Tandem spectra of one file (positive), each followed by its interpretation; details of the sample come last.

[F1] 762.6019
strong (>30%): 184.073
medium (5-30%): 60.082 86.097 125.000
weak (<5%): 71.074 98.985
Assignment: [M+H]+ of PC 34:0, C42H84NO8P (rule-based lipid annotation). Retention 12.4 min. Energy setting: 40.
Peak formulas, by exact mass: m/z 60.082 C3H10N+ | m/z 86.097 C5H12N+ | m/z 125.000 C2H6O4P+

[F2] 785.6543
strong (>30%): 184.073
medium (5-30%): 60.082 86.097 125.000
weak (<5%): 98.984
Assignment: [M+H]+ of SM 40:2;O2, C45H89N2O6P (rule-based lipid annotation). Sum composition; the individual chains are not resolved. Retention 12.4 min. Energy setting: 40.
Peak formulas, by exact mass: m/z 60.082 C3H10N+ | m/z 86.097 C5H12N+ | m/z 125.000 C2H6O4P+

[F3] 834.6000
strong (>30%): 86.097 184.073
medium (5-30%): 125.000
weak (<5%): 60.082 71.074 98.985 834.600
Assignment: Lipid: PC 40:6 (C48H84NO8P, [M+H]+). Only the total of carbons and double bonds is known. Retention 12.4 min. Energy setting: 40.
Peak formulas, by exact mass: m/z 60.082 C3H10N+ | m/z 86.097 C5H12N+ | m/z 125.000 C2H6O4P+ | m/z 834.600 precursor

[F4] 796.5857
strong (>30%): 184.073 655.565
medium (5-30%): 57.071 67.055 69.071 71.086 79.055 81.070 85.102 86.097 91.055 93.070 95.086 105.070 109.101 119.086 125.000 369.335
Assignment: The ion is C45H83NO8P+. Class: Glycerophospholipids. Retention 12.3 min. Energy setting: 40.
Peak formulas, by exact mass: m/z 57.071 C4H9+ | m/z 67.055 C5H7+ | m/z 69.071 C5H9+ | m/z 71.086 C5H11+ | m/z 79.055 C6H7+ | m/z 81.070 C6H9+ | m/z 85.102 C6H13+ | m/z 86.097 C5H12N+ | m/z 91.055 C7H7+ | m/z 93.070 C7H9+ | m/z 95.086 C7H11+ | m/z 105.070 C8H9+ | m/z 109.101 C8H13+ | m/z 119.086 C9H11+ | m/z 125.000 C2H6O4P+ | m/z 655.565 C43H75O4+

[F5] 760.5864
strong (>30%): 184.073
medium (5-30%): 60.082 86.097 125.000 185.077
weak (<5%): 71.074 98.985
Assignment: Fragments are those of a phosphatidylcholine. Mass fits PC 34:1, C42H82NO8P, as [M+H]+. Only the total of carbons and double bonds is known. Retention 12.2 min. Energy setting: 40.
Peak formulas, by exact mass: m/z 60.082 C3H10N+ | m/z 86.097 C5H12N+ | m/z 125.000 C2H6O4P+

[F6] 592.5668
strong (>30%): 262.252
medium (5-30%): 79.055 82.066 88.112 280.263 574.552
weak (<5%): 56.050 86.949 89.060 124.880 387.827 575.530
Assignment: Ion C38H74NO3+, likely [M+H]+ of C38H73NO3; structure open. Retention 12.3 min. Energy setting: 40.
Peak formulas, by exact mass: m/z 56.050 C3H6N+ | m/z 79.055 C6H7+ | m/z 82.066 C5H8N+ | m/z 88.112 C5H14N+ | m/z 262.252 C18H32N+ | m/z 280.263 C18H34NO+

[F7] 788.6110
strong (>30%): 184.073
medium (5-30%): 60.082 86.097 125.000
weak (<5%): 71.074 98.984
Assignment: [M+H]+ of PC 36:1, C44H86NO8P (rule-based lipid annotation). Retention 12.2 min. Energy setting: 40.
Peak formulas, by exact mass: m/z 60.082 C3H10N+ | m/z 86.097 C5H12N+ | m/z 125.000 C2H6O4P+

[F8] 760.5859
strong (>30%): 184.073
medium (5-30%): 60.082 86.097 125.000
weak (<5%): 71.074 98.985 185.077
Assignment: phosphatidylcholine; PC 34:1; C42H82NO8P; [M+H]+. Retention 12.4 min. Energy setting: 40.
Peak formulas, by exact mass: m/z 60.082 C3H10N+ | m/z 86.097 C5H12N+ | m/z 98.985 H4O4P+ | m/z 125.000 C2H6O4P+

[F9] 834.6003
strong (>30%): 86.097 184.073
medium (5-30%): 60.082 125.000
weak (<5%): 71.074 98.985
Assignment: PC 40:6, C48H84NO8P, [M+H]+; phosphatidylcholine by its class-specific fragments. Retention 12.1 min. Energy setting: 40.
Peak formulas, by exact mass: m/z 60.082 C3H10N+ | m/z 86.097 C5H12N+ | m/z 98.985 H4O4P+ | m/z 125.000 C2H6O4P+

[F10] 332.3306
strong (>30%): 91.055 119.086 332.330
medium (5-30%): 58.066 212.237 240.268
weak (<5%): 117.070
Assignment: Best ion formula, uncertain: C23H42N+. Retention 12.3 min. Energy setting: 40.
Peak formulas, by exact mass: m/z 58.066 C3H8N+ | m/z 91.055 C7H7+ | m/z 117.070 C9H9+ | m/z 119.086 C9H11+ | m/z 212.237 C14H30N+ | m/z 240.268 C16H34N+ (C7H8 lost) | m/z 332.330 precursor
Ranked candidates for C23H42N [M]+: dodecyl-[(4-ethylphenyl)methyl]-dimethylazanium, CCCCCCCCCCCC[N+](C)(C)Cc1ccc(CC)cc1: 27% | Benzyl-dimethyl-tetradecylammonium, CCCCCCCCCCCCCC[N+](C)(C)Cc1ccccc1: 8% | dodecyl-dimethyl-(1-phenylpropan-2-yl)azanium, CCCCCCCCCCCC[N+](C)(C)C(C)Cc1ccccc1: 6% | none of these: 59%

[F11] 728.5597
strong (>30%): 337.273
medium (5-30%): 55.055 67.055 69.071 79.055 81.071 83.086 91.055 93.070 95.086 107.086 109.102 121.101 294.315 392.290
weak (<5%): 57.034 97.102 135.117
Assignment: The ion is C41H79NO7P+. Class: Glycerophospholipids. Retention 12.2 min. Energy setting: 40.
Peak formulas, by exact mass: m/z 55.055 C4H7+ | m/z 57.034 C3H5O+ | m/z 67.055 C5H7+ | m/z 69.071 C5H9+ | m/z 79.055 C6H7+ | m/z 81.071 C6H9+ | m/z 83.086 C6H11+ | m/z 91.055 C7H7+ | m/z 93.070 C7H9+ | m/z 95.086 C7H11+ | m/z 107.086 C8H11+ | m/z 109.102 C8H13+ | m/z 121.101 C9H13+ | m/z 294.315 C20H40N+ | m/z 337.273 C21H37O3+

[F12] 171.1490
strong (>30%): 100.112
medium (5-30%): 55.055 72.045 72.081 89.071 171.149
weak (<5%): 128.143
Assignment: Ion C9H19N2O+, likely [M+H]+ of C9H18N2O; structure open. Retention 12.2 min. Energy setting: 40.
Peak formulas, by exact mass: m/z 55.055 C4H7+ | m/z 72.045 C3H6NO+ (C6H13N lost) | m/z 72.081 C4H10N+ (C5H9NO lost) | m/z 89.071 C3H9N2O+ (C6H10 lost) | m/z 100.112 C6H14N+ (C3H5NO lost) | m/z 128.143 C8H18N+ (HNCO lost) | m/z 171.149 precursor
Ranked candidates for C9H18N2O [M+H]+: 3-amino-N-cyclohexylpropanamide, NCCC(=O)NC1CCCCC1: 4% | 1-Cyclohexyl-3-ethylurea, CCNC(=O)NC1CCCCC1: 4% | 2-amino-N-cyclohexylpropanamide, CC(N)C(=O)NC1CCCCC1: 3% | none of these: 89%

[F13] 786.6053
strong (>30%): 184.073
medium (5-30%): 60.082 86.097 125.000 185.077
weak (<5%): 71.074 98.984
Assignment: The ion is C44H85NO8P+. Class: Glycerophospholipids. Retention 12.2 min. Energy setting: 40.
Peak formulas, by exact mass: m/z 60.082 C3H10N+ | m/z 86.097 C5H12N+ | m/z 125.000 C2H6O4P+

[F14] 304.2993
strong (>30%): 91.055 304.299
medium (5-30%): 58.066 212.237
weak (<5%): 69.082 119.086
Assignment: [M]+ of C21H38N: Benzododecinium, CCCCCCCCCCCC[N+](C)(C)Cc1ccccc1, or an isomer much like it. Class: Benzene and substituted derivatives. Retention 12.5 min. Energy setting: 40.
Peak formulas, by exact mass: m/z 58.066 C3H8N+ | m/z 91.055 C7H7+ | m/z 119.086 C9H11+ | m/z 304.299 precursor
Ranked candidates for C21H38N [M]+: Benzododecinium, CCCCCCCCCCCC[N+](C)(C)Cc1ccccc1: 96% | none of these: 4%

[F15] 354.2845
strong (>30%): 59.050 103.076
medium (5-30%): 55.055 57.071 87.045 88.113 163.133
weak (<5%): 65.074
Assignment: Ion C17H40NO6+, likely [M+NH4]+ of C17H36O6; structure open. Retention 12.3 min. Energy setting: 40.
Peak formulas, by exact mass: m/z 55.055 C4H7+ | m/z 57.071 C4H9+ | m/z 59.050 C3H7O+ | m/z 87.045 C4H7O2+ | m/z 103.076 C5H11O2+ | m/z 163.133 C8H19O3+
Ranked candidates for C17H36O6 [M+NH4]+: CCCCOCCOCCOCOCCOCCOCCCC: 25% | none of these: 75%

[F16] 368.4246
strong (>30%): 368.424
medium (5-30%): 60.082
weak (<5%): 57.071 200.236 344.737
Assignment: The ion is C25H54N+. Class: Organonitrogen compounds. Retention 12.3 min. Energy setting: 40.
Peak formulas, by exact mass: m/z 57.071 C4H9+ | m/z 60.082 C3H10N+ | m/z 368.424 precursor
Ranked candidates: docosyl(trimethyl)azanium, CCCCCCCCCCCCCCCCCCCCCC[N+](C)(C)C as [M]+: 24% | methyltrioctylammonium, CCCCCCCC[N+](C)(CCCCCCCC)CCCCCCCC as [M]+: 5% | N-dodecyl-N-methyldodecan-1-amine, CCCCCCCCCCCCN(C)CCCCCCCCCCCC as [M+H]+: 4% | none of these: 67%

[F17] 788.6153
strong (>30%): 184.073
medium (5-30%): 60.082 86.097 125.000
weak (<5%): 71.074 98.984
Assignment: [M+H]+ of PC 36:1, C44H86NO8P (rule-based lipid annotation). Sum composition; the individual chains are not resolved. Retention 12.5 min. Energy setting: 40.
Peak formulas, by exact mass: m/z 60.082 C3H10N+ | m/z 86.097 C5H12N+ | m/z 125.000 C2H6O4P+

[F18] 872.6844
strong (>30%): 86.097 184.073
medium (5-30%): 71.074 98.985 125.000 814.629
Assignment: Unassigned. Retention 12.2 min. Energy setting: 40.

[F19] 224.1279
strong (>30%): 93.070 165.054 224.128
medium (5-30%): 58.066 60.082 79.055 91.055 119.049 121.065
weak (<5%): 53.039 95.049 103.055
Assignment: The ion is C12H18NO3+. Retention 12.3 min. Energy setting: 40.
Peak formulas, by exact mass: m/z 53.039 C4H5+ | m/z 58.066 C3H8N+ | m/z 60.082 C3H10N+ | m/z 79.055 C6H7+ | m/z 91.055 C7H7+ | m/z 93.070 C7H9+ | m/z 119.049 C8H7O+ | m/z 121.065 C8H9O+ | m/z 165.054 C9H9O3+ (C3H9N lost) | m/z 224.128 precursor
Ranked candidates for C12H18NO3 [M]+: tyrosine betaine, C[N+](C)(C)C(Cc1ccc(O)cc1)C(=O)O: 10% | C[N+](C)(C)CC(OC(=O)O)c1ccccc1 (in silico): 5% | none of these: 85%

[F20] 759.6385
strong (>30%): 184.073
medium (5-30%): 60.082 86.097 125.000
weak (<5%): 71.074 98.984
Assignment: Lipid: SM 38:1;O2 (C43H87N2O6P, [M+H]+). Retention 12.3 min. Energy setting: 40.
Peak formulas, by exact mass: m/z 60.082 C3H10N+ | m/z 86.097 C5H12N+ | m/z 125.000 C2H6O4P+

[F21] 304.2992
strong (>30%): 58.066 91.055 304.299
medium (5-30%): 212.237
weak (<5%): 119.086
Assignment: [M]+ of C21H38N: Benzododecinium, CCCCCCCCCCCC[N+](C)(C)Cc1ccccc1, or an isomer much like it. Class: Benzene and substituted derivatives. Retention 12.2 min. Energy setting: 40.
Peak formulas, by exact mass: m/z 58.066 C3H8N+ | m/z 91.055 C7H7+ | m/z 119.086 C9H11+ | m/z 212.237 C14H30N+ (C7H8 lost) | m/z 304.299 precursor
Ranked candidates for C21H38N [M]+: Benzododecinium, CCCCCCCCCCCC[N+](C)(C)Cc1ccccc1: 97% | none of these: 3%

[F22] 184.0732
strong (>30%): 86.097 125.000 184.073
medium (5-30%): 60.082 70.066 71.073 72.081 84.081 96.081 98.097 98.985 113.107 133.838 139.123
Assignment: The ion is C5H15NO4P+. Class: Organonitrogen compounds. Possibly formed in the source. Retention 12.2 min. Energy setting: 40.
Peak formulas, by exact mass: m/z 60.082 C3H10N+ | m/z 70.066 C4H8N+ | m/z 72.081 C4H10N+ | m/z 84.081 C5H10N+ (H5O4P lost) | m/z 86.097 C5H12N+ (H3PO4 lost) | m/z 98.985 H4O4P+ (C5H11N lost) | m/z 125.000 C2H6O4P+ (C3H9N lost)

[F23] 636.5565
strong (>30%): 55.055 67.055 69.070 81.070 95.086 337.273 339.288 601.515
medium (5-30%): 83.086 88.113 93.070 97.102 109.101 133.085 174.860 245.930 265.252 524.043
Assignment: The ion is C39H74NO5+. Retention 12.3 min. Energy setting: 40.
Peak formulas, by exact mass: m/z 55.055 C4H7+ | m/z 67.055 C5H7+ | m/z 69.070 C5H9+ | m/z 81.070 C6H9+ | m/z 83.086 C6H11+ | m/z 93.070 C7H9+ | m/z 95.086 C7H11+ | m/z 97.102 C7H13+ | m/z 109.101 C8H13+ | m/z 265.252 C18H33O+ | m/z 337.273 C21H37O3+ | m/z 339.288 C21H39O3+

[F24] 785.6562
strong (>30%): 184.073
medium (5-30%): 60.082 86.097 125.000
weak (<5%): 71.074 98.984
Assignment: Fragments are those of a sphingomyelin. Mass fits SM 40:2;O2, C45H89N2O6P, as [M+H]+. Retention 12.1 min. Energy setting: 40.
Peak formulas, by exact mass: m/z 60.082 C3H10N+ | m/z 86.097 C5H12N+ | m/z 125.000 C2H6O4P+

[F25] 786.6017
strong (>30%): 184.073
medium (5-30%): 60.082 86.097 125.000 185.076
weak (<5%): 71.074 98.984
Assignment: The ion is C44H85NO8P+. Class: Glycerophospholipids. Retention 12.5 min. Energy setting: 40.
Peak formulas, by exact mass: m/z 60.082 C3H10N+ | m/z 86.097 C5H12N+ | m/z 125.000 C2H6O4P+

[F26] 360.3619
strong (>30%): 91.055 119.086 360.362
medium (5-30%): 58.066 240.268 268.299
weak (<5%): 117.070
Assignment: The ion is C25H46N+. Class: Benzene and substituted derivatives. Retention 12.3 min. Energy setting: 40.
Peak formulas, by exact mass: m/z 58.066 C3H8N+ | m/z 91.055 C7H7+ | m/z 117.070 C9H9+ | m/z 119.086 C9H11+ | m/z 240.268 C16H34N+ | m/z 268.299 C18H38N+ (C7H8 lost) | m/z 360.362 precursor

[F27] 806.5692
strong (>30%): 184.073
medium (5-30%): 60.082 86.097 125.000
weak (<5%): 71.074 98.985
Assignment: [M+H]+ of PC 38:6, C46H80NO8P (rule-based lipid annotation). Sum composition; the individual chains are not resolved. Retention 12.2 min. Energy setting: 40.
Peak formulas, by exact mass: m/z 60.082 C3H10N+ | m/z 86.097 C5H12N+ | m/z 98.985 H4O4P+ | m/z 125.000 C2H6O4P+

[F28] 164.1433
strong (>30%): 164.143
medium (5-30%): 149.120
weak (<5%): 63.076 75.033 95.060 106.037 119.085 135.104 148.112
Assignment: Ion C11H18N+, likely [M+H]+ of C11H17N; structure open. Retention 12.3 min. Energy setting: 40.
Peak formulas, by exact mass: m/z 119.085 C9H11+ (C2H7N lost) | m/z 135.104 C9H13N+• | m/z 148.112 C10H14N+ (CH4 lost) | m/z 149.120 C10H15N+• | m/z 164.143 precursor

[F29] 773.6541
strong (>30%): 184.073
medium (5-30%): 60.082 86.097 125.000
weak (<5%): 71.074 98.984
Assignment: sphingomyelin; SM 39:1;O2; C44H89N2O6P; [M+H]+. Sum composition; the individual chains are not resolved. Retention 12.3 min. Energy setting: 40.
Peak formulas, by exact mass: m/z 60.082 C3H10N+ | m/z 86.097 C5H12N+ | m/z 125.000 C2H6O4P+

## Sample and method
Organism or sample type: Mus musculus
Acquired on: Thermo Q Exactive Plus Orbitrap
Material: heart
Method: positive ion mode, reversed phase C18
Genotype: Fgf21 floxed control (wild type)
Treatment: transverse aortic constriction
Time: 2 weeks post-surgery
Sample metadata: sample source: Heart
Study: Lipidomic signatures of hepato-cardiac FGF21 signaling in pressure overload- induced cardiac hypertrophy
